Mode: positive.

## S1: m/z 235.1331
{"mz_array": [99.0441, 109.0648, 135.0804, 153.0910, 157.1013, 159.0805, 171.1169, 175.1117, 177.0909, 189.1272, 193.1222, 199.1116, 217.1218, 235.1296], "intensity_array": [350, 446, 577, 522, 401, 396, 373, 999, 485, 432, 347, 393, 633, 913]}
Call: Composition C14H19O3+; not identified further. Confidence 0.99. Eluted at 258 s.
Annotated peaks: 99.0441 C5H7O2+; 109.0648 C7H9O+; 153.0910 C9H13O2+; 157.1013 C12H13+; 159.0805 C11H11O+; 171.1169 C13H15+; 175.1117 C12H15O+; 177.0909 C11H13O2+; 189.1272 C13H17O+; 193.1222 C12H17O2+; 199.1116 C14H15O+; 217.1218 C14H17O2+

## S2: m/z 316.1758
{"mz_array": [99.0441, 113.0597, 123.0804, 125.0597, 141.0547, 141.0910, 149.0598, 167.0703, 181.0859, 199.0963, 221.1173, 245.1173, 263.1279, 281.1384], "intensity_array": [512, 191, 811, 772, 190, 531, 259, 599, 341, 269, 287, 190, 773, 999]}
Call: Composition C15H26NO6+; not identified further. Confidence 1.00. Eluted at 258 s.
Annotated peaks: 99.0441 C5H7O2+; 113.0597 C6H9O2+; 125.0597 C7H9O2+; 141.0547 C7H9O3+; 141.0910 C8H13O2+; 149.0598 C9H9O2+; 167.0703 C9H11O3+; 181.0859 C10H13O3+; 199.0963 C10H15O4+; 221.1173 C13H17O3+; 245.1173 C15H17O3+; 263.1279 C15H19O4+; 281.1384 C15H21O5+

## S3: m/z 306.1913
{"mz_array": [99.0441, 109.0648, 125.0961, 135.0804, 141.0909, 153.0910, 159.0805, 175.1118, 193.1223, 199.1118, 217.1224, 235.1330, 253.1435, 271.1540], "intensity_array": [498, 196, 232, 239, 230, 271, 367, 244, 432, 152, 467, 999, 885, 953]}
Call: Ion C14H28NO6+, likely [M+NH4]+ of C14H24O6; structure open. Confidence 0.99. Eluted at 259 s.
Annotated peaks: 99.0441 C5H7O2+; 109.0648 C7H9O+; 125.0961 C8H13O+; 141.0909 C8H13O2+; 153.0910 C9H13O2+; 159.0805 C11H11O+; 175.1118 C12H15O+; 193.1223 C12H17O2+; 217.1224 C14H17O2+; 235.1330 C14H19O3+; 253.1435 C14H21O4+; 271.1540 C14H23O5+

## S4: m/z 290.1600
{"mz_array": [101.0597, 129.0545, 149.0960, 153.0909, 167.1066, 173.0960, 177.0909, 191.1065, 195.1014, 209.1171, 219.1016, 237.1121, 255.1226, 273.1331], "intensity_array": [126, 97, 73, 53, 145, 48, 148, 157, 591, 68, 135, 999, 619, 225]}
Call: Ion C13H24NO6+, likely [M+NH4]+ of C13H20O6; structure open. Confidence 0.99. Eluted at 259 s.
Annotated peaks: 101.0597 C5H9O2+; 129.0545 C6H9O3+; 153.0909 C9H13O2+; 167.1066 C10H15O2+; 173.0960 C12H13O+; 177.0909 C11H13O2+; 191.1065 C12H15O2+; 195.1014 C11H15O3+; 209.1171 C12H17O3+; 219.1016 C13H15O3+; 237.1121 C13H17O4+; 255.1226 C13H19O5+; 273.1331 C13H21O6+

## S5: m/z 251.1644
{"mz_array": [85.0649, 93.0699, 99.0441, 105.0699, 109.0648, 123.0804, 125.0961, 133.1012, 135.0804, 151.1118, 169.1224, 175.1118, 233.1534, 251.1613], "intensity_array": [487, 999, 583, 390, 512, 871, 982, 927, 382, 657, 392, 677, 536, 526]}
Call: Composition C15H23O3+; not identified further. Confidence 1.00. Eluted at 261 s.
Annotated peaks: 85.0649 C5H9O+; 93.0699 C7H9+; 99.0441 C5H7O2+; 105.0699 C8H9+; 109.0648 C7H9O+; 125.0961 C8H13O+; 151.1118 C10H15O+; 169.1224 C10H17O2+; 175.1118 C12H15O+; 233.1534 C15H21O2+; 251.1613 C15H23O3+ (precursor)

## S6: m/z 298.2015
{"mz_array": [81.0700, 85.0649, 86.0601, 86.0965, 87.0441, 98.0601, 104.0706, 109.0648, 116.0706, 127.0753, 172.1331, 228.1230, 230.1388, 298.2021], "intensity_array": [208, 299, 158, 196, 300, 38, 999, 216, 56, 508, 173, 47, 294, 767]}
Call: Composition C16H28NO4+; not identified further. Confidence 0.99. Eluted at 263 s.
Annotated peaks: 81.0700 C6H9+; 85.0649 C5H9O+; 86.0601 C4H8NO+; 86.0965 C5H12N+; 87.0441 C4H7O2+; 104.0706 C4H10NO2+; 109.0648 C7H9O+; 116.0706 C5H10NO2+; 127.0753 C7H11O2+; 172.1331 C9H18NO2+; 228.1230 C11H18NO4+; 230.1388 C11H20NO4+; 298.2021 C16H28NO4+ (precursor)

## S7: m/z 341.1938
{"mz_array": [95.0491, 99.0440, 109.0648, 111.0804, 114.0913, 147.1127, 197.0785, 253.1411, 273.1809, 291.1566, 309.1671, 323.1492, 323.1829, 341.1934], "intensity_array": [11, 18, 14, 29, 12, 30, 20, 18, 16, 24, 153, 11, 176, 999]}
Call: Ion C16H30NaO6+, likely [M+Na]+ of C16H30O6; structure open. Confidence 0.92. Eluted at 264 s.
Annotated peaks: 95.0491 C6H7O+; 99.0440 C5H7O2+; 109.0648 C7H9O+; 111.0804 C7H11O+; 197.0785 C8H14NaO4+; 253.1411 C12H22NaO4+; 309.1671 C15H26NaO5+; 323.1829 C16H28NaO5+; 341.1934 C16H30NaO6+ (precursor)

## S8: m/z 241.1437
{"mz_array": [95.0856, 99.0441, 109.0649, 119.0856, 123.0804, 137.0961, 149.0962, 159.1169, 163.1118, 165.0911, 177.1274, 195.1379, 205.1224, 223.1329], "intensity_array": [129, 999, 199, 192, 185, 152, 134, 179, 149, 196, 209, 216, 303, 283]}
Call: Composition C13H21O4+; not identified further. Confidence 0.99. Eluted at 265 s.
Annotated peaks: 95.0856 C7H11+; 99.0441 C5H7O2+; 109.0649 C7H9O+; 119.0856 C9H11+; 137.0961 C9H13O+; 159.1169 C12H15+; 163.1118 C11H15O+; 165.0911 C10H13O2+; 177.1274 C12H17O+; 195.1379 C12H19O2+; 205.1224 C13H17O2+; 223.1329 C13H19O3+
Structure candidates for C13H20O4 [M+H]+, most likely first: tridecane-2,5,8,11-tetrone, CCC(=O)CCC(=O)CCC(=O)CCC(C)=O: 0.10; tridecane-2,5,8,12-tetrone, CC(=O)CCCC(=O)CCC(=O)CCC(C)=O: 0.06; tridecane-2,5,9,12-tetrone, CC(=O)CCC(=O)CCCC(=O)CCC(C)=O: 0.06; not listed: 0.78

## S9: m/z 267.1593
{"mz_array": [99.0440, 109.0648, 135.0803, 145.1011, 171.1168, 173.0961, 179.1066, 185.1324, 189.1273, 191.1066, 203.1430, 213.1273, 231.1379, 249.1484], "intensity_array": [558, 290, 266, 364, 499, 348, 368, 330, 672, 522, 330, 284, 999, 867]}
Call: Composition C15H23O4+; not identified further. Confidence 1.00. Eluted at 265 s.
Annotated peaks: 99.0440 C5H7O2+; 109.0648 C7H9O+; 171.1168 C13H15+; 173.0961 C12H13O+; 179.1066 C11H15O2+; 185.1324 C14H17+; 189.1273 C13H17O+; 191.1066 C12H15O2+; 203.1430 C14H19O+; 213.1273 C15H17O+; 231.1379 C15H19O2+; 249.1484 C15H21O3+

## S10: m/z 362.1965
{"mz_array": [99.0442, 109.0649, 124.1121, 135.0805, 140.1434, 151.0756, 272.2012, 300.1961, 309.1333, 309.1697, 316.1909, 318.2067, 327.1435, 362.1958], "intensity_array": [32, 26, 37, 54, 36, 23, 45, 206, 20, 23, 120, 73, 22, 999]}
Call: Composition C20H28NO5+; not identified further. Confidence 1.00. Eluted at 265 s.
Annotated peaks: 99.0442 C5H7O2+; 109.0649 C7H9O+; 124.1121 C8H14N+; 140.1434 C9H18N+; 151.0756 C9H11O2+; 272.2012 C18H26NO+; 300.1961 C19H26NO2+; 309.1697 C17H25O5+; 316.1909 C19H26NO3+; 318.2067 C19H28NO3+; 362.1958 C20H28NO5+ (precursor)

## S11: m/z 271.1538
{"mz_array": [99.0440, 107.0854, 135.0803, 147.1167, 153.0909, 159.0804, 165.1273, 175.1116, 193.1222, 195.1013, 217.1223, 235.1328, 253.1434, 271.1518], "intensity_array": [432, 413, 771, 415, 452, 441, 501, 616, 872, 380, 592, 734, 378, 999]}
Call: Unassigned. Eluted at 267 s.

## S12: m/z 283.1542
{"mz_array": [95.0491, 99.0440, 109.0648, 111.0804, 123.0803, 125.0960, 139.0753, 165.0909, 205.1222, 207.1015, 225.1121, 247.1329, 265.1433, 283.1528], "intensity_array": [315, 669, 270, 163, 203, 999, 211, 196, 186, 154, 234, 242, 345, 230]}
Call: Composition C15H23O5+; not identified further. Confidence 1.00. Eluted at 267 s.
Annotated peaks: 95.0491 C6H7O+; 99.0440 C5H7O2+; 109.0648 C7H9O+; 111.0804 C7H11O+; 125.0960 C8H13O+; 139.0753 C8H11O2+; 165.0909 C10H13O2+; 205.1222 C13H17O2+; 207.1015 C12H15O3+; 225.1121 C12H17O4+; 247.1329 C15H19O3+; 265.1433 C15H21O4+; 283.1528 C15H23O5+ (precursor)

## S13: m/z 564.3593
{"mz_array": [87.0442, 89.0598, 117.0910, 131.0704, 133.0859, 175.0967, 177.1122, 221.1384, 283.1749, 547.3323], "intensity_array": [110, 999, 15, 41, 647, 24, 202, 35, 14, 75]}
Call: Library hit: dodecaethylene glycol; C24H50O13; [M+NH4]+; C(COCCOCCOCCOCCOCCOCCO)OCCOCCOCCOCCOCCO. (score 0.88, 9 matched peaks). Eluted at 268 s.
Annotated peaks: 87.0442 C4H7O2+; 89.0598 C4H9O2+; 117.0910 C6H13O2+; 131.0704 C6H11O3+; 175.0967 C8H15O4+; 177.1122 C8H17O4+; 221.1384 C10H21O5+; 547.3323 C24H51O13+

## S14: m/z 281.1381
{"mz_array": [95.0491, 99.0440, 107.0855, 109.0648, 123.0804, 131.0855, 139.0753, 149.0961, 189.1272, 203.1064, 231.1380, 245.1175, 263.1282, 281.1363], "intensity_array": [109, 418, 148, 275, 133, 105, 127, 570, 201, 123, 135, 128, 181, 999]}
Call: No annotation. Eluted at 272 s.

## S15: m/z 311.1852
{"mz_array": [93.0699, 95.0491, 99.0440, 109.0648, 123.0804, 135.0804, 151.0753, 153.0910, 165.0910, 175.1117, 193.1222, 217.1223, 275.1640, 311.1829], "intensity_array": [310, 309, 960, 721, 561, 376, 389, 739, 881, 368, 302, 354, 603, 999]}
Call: Unknown. Eluted at 272 s.

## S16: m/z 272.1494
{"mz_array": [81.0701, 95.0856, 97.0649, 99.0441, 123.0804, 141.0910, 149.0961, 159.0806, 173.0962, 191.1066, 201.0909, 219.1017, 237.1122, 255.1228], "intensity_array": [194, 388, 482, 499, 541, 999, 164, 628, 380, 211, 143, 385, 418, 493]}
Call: Composition C13H22NO5+; not identified further. Confidence 1.00. Eluted at 273 s.
Annotated peaks: 81.0701 C6H9+; 95.0856 C7H11+; 97.0649 C6H9O+; 99.0441 C5H7O2+; 141.0910 C8H13O2+; 159.0806 C11H11O+; 173.0962 C12H13O+; 191.1066 C12H15O2+; 201.0909 C13H13O2+; 219.1017 C13H15O3+; 237.1122 C13H17O4+; 255.1228 C13H19O5+

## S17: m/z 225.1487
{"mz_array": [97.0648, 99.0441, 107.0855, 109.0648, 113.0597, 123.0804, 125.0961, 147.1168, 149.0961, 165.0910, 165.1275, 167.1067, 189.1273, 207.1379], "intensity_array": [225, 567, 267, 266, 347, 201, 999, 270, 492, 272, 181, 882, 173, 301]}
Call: Composition C13H21O3+; not identified further. Confidence 1.00. Eluted at 274 s.
Annotated peaks: 97.0648 C6H9O+; 99.0441 C5H7O2+; 107.0855 C8H11+; 109.0648 C7H9O+; 113.0597 C6H9O2+; 125.0961 C8H13O+; 147.1168 C11H15+; 165.0910 C10H13O2+; 165.1275 C11H17O+; 167.1067 C10H15O2+; 189.1273 C13H17O+; 207.1379 C13H19O2+

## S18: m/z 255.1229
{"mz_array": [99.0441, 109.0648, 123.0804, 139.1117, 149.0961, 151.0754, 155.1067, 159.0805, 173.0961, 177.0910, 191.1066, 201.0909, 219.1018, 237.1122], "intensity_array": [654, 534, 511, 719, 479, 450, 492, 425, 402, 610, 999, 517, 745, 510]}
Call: Composition C13H19O5+; not identified further. Confidence 1.00. Eluted at 274 s.
Annotated peaks: 99.0441 C5H7O2+; 109.0648 C7H9O+; 139.1117 C9H15O+; 151.0754 C9H11O2+; 155.1067 C9H15O2+; 159.0805 C11H11O+; 173.0961 C12H13O+; 177.0910 C11H13O2+; 191.1066 C12H15O2+; 201.0909 C13H13O2+; 219.1018 C13H15O3+; 237.1122 C13H17O4+

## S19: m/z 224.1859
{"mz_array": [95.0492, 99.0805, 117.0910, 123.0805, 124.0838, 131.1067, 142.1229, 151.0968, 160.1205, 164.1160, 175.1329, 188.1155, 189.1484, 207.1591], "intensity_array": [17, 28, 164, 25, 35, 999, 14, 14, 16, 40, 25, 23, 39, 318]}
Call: Ion C10H26NO4+, likely [M+NH4]+ of C10H22O4; structure open. Class: Organooxygen compounds. Confidence 0.98. Eluted at 275 s.
Annotated peaks: 117.0910 C6H13O2+; 131.1067 C7H15O2+; 207.1591 C10H23O4+
Structure candidates for C10H22O4 [M+NH4]+, most likely first: COCC(C)OCC(C)OCC(C)O: 0.08; 3-[3-(3-methoxypropoxy)propoxy]propan-1-ol, COCCCOCCCOCCCO: 0.07; 1-[1-(2-methoxypropoxy)propan-2-yloxy]propan-2-ol, COC(C)COCC(C)OCC(C)O: 0.07; 1-[2-(2-methoxypropoxy)propoxy]propan-2-ol, COC(C)COC(C)COCC(C)O: 0.03; not listed: 0.75

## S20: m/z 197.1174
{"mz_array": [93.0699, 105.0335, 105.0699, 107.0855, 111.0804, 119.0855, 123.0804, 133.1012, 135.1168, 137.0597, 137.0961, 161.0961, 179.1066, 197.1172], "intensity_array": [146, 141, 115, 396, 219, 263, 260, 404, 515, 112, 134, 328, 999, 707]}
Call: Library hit: Loliolide; C11H16O3; [M+H]+; CC1(C)CC(O)CC2(C)OC(=O)C=C12. Compound class: Organoheterocyclic compounds > Benzofurans. Eluted at 275 s.
Annotated peaks: 93.0699 C7H9+; 105.0699 C8H9+; 107.0855 C8H11+; 119.0855 C9H11+; 135.1168 C10H15+; 137.0597 C8H9O2+; 137.0961 C9H13O+; 161.0961 C11H13O+; 179.1066 C11H15O2+; 197.1172 C11H17O3+ (precursor)

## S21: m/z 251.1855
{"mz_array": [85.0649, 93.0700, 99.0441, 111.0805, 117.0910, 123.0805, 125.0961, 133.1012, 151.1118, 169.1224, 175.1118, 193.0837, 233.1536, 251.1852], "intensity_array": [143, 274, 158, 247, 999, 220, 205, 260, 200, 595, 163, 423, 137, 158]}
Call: Ion C12H27O5+, likely [M+H]+ of C12H26O5; structure open. Confidence 0.99. Eluted at 277 s.
Annotated peaks: 85.0649 C5H9O+; 93.0700 C7H9+; 99.0441 C5H7O2+; 111.0805 C7H11O+; 117.0910 C6H13O2+; 125.0961 C8H13O+; 151.1118 C10H15O+; 169.1224 C10H17O2+; 251.1852 C12H27O5+ (precursor)

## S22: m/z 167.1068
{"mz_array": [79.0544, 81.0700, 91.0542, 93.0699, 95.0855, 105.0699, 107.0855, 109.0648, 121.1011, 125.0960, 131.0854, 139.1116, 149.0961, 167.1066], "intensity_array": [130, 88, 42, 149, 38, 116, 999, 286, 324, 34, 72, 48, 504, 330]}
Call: Composition C10H15O2+; not identified further. May be an in-source fragment. Confidence 1.00. Eluted at 277 s.
Annotated peaks: 79.0544 C6H7+; 81.0700 C6H9+; 91.0542 C7H7+; 93.0699 C7H9+; 105.0699 C8H9+; 107.0855 C8H11+; 109.0648 C7H9O+; 131.0854 C10H11+; 139.1116 C9H15O+; 167.1066 C10H15O2+ (precursor)

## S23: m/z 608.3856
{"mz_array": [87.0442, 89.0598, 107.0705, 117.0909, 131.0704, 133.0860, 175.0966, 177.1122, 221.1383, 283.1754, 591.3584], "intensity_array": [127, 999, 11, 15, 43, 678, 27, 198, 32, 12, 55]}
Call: Formula C26H54O14, ion [M+NH4]+. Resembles HO-PEG13-OH (OCCOCCOCCOCCOCCOCCOCCOCCOCCOCCOCCOCCOCCO) but not peak for peak; possibly an isomer. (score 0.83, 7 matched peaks). Eluted at 277 s.
Annotated peaks: 87.0442 C4H7O2+; 89.0598 C4H9O2+; 117.0909 C6H13O2+; 177.1122 C8H17O4+; 221.1383 C10H21O5+

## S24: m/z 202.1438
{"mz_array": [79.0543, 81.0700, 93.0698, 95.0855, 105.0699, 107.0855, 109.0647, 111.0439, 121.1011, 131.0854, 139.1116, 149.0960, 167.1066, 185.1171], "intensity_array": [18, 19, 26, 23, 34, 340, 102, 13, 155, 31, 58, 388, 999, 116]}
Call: Ion C10H20NO3+, likely [M+NH4]+ of C10H16O3; structure open. Confidence 0.99. Eluted at 277 s.
Annotated peaks: 107.0855 C8H11+; 109.0647 C7H9O+; 139.1116 C9H15O+; 167.1066 C10H15O2+; 185.1171 C10H17O3+
Structure candidates for C10H16O3 [M+NH4]+, most likely first: CC(=O)CCCCC1CCC(=O)O1 (in silico): 0.17; CC(=O)CCC1CC(=O)OC1(C)C: 0.03; 6,6-dimethyl-5-(2-oxopropyl)oxan-2-one, CC(=O)CC1CCC(=O)OC1(C)C: 0.03; not listed: 0.77

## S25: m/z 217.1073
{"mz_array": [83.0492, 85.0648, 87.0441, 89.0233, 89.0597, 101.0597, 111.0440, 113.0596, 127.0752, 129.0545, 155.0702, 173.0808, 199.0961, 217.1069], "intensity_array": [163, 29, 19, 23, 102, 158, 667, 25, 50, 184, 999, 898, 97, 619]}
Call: Composition C10H17O5+; not identified further. Confidence 0.99. Eluted at 278 s.
Annotated peaks: 83.0492 C5H7O+; 89.0597 C4H9O2+; 101.0597 C5H9O2+; 111.0440 C6H7O2+; 127.0752 C7H11O2+; 129.0545 C6H9O3+; 155.0702 C8H11O3+; 173.0808 C8H13O4+; 199.0961 C10H15O4+; 217.1069 C10H17O5+ (precursor)

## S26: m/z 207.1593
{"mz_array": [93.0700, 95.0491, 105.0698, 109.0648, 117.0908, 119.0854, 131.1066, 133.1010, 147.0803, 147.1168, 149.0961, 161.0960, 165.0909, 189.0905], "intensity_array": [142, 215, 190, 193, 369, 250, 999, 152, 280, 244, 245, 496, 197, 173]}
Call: Ion C10H23O4+, likely [M+H]+ of C10H22O4; structure open. Class: Organooxygen compounds. Confidence 0.97. Eluted at 279 s.
Annotated peaks: 93.0700 C7H9+; 95.0491 C6H7O+; 105.0698 C8H9+; 109.0648 C7H9O+; 117.0908 C6H13O2+; 119.0854 C9H11+; 131.1066 C7H15O2+

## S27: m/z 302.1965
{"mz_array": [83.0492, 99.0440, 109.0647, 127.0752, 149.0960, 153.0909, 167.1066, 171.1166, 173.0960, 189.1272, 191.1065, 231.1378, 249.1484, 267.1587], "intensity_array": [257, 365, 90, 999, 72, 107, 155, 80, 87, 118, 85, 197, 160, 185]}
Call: Composition C15H28NO5+; not identified further. Confidence 0.99. Eluted at 280 s.
Annotated peaks: 83.0492 C5H7O+; 99.0440 C5H7O2+; 109.0647 C7H9O+; 127.0752 C7H11O2+; 153.0909 C9H13O2+; 167.1066 C10H15O2+; 171.1166 C13H15+; 173.0960 C12H13O+; 189.1272 C13H17O+; 191.1065 C12H15O2+; 231.1378 C15H19O2+; 249.1484 C15H21O3+; 267.1587 C15H23O4+

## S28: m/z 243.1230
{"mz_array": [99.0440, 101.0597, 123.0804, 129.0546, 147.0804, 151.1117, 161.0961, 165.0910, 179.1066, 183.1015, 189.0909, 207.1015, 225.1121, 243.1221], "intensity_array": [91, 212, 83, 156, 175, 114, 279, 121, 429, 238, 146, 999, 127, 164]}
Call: Composition C12H19O5+; not identified further. Confidence 1.00. Eluted at 281 s.
Annotated peaks: 99.0440 C5H7O2+; 101.0597 C5H9O2+; 129.0546 C6H9O3+; 147.0804 C10H11O+; 151.1117 C10H15O+; 161.0961 C11H13O+; 165.0910 C10H13O2+; 179.1066 C11H15O2+; 183.1015 C10H15O3+; 189.0909 C12H13O2+; 207.1015 C12H15O3+; 225.1121 C12H17O4+; 243.1221 C12H19O5+ (precursor)

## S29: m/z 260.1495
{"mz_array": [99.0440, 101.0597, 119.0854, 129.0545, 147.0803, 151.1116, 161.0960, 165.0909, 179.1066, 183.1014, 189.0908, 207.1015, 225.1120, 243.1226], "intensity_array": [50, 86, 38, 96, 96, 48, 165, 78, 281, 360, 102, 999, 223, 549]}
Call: Ion C12H22NO5+, likely [M+NH4]+ of C12H18O5; structure open. Confidence 0.98. Eluted at 282 s.
Annotated peaks: 99.0440 C5H7O2+; 101.0597 C5H9O2+; 129.0545 C6H9O3+; 147.0803 C10H11O+; 151.1116 C10H15O+; 161.0960 C11H13O+; 165.0909 C10H13O2+; 179.1066 C11H15O2+; 183.1014 C10H15O3+; 189.0908 C12H13O2+; 207.1015 C12H15O3+; 225.1120 C12H17O4+; 243.1226 C12H19O5+
Structure candidates for C12H18O5 [M+NH4]+, most likely first: O=C(O)CC1CCC2OC3CC2(CCC3O)O1: 0.09; 8-hydroxy-2,7-dimethyldeca-2,4-dienedioic acid, CC(=CC=CCC(C)C(O)CC(=O)O)C(=O)O: 0.04; not listed: 0.87

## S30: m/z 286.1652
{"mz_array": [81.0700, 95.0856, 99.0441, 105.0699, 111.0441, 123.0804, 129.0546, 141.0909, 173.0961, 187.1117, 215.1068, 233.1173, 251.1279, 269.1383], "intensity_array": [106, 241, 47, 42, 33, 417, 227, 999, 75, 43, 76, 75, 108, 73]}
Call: Composition C14H24NO5+; not identified further. Confidence 1.00. Eluted at 282 s.
Annotated peaks: 81.0700 C6H9+; 95.0856 C7H11+; 99.0441 C5H7O2+; 105.0699 C8H9+; 129.0546 C6H9O3+; 141.0909 C8H13O2+; 173.0961 C12H13O+; 187.1117 C13H15O+; 215.1068 C14H15O2+; 233.1173 C14H17O3+; 251.1279 C14H19O4+; 269.1383 C14H21O5+

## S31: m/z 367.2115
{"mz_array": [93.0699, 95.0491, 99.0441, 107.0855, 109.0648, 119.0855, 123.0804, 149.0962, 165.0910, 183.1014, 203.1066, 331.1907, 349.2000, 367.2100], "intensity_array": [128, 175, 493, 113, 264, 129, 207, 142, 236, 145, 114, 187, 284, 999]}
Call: Composition C20H31O6+; not identified further. Confidence 0.97. Eluted at 282 s.
Annotated peaks: 93.0699 C7H9+; 95.0491 C6H7O+; 99.0441 C5H7O2+; 107.0855 C8H11+; 109.0648 C7H9O+; 119.0855 C9H11+; 165.0910 C10H13O2+; 183.1014 C10H15O3+; 203.1066 C13H15O2+; 331.1907 C20H27O4+; 349.2000 C20H29O5+; 367.2100 C20H31O6+ (precursor)

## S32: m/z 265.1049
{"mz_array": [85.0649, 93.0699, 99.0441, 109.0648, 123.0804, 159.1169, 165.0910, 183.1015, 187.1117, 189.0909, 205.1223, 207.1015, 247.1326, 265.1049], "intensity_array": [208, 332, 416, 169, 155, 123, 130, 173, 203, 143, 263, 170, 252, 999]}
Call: Ion C12H18NaO5+, likely [M+Na]+ of C12H18O5; structure open. Confidence 0.91. Eluted at 284 s.
Annotated peaks: 85.0649 C5H9O+; 93.0699 C7H9+; 99.0441 C5H7O2+; 109.0648 C7H9O+; 165.0910 C10H13O2+; 183.1015 C10H15O3+; 189.0909 C12H13O2+; 207.1015 C12H15O3+; 265.1049 C12H18NaO5+ (precursor)

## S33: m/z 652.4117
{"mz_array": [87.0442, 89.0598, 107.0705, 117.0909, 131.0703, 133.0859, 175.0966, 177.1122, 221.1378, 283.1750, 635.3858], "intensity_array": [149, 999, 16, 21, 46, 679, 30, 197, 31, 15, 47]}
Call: Level 3: C28H58O15 | [M+NH4]+ | HO-PEG14-OH or isomer | OCCOCCOCCOCCOCCOCCOCCOCCOCCOCCOCCOCCOCCOCCO. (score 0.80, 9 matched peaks). Eluted at 286 s.
Annotated peaks: 87.0442 C4H7O2+; 89.0598 C4H9O2+; 117.0909 C6H13O2+; 131.0703 C6H11O3+; 175.0966 C8H15O4+; 177.1122 C8H17O4+; 221.1378 C10H21O5+; 635.3858 C28H59O15+

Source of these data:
Source given for the study: environmental samples
Instrument: Q Exactive
Preparation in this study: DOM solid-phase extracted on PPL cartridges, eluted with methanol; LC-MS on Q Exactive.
Study design: Non-targeted metabolomics of dissolved organic matter extracted from seawater of a Patagonian fjord. Samples were taken at several stations and depths.
Extract: PPL solid-phase extraction, methanol
Setting: water depth 12 m
Material: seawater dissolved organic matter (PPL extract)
Title: DOM - Patagonia Fjord
Tags: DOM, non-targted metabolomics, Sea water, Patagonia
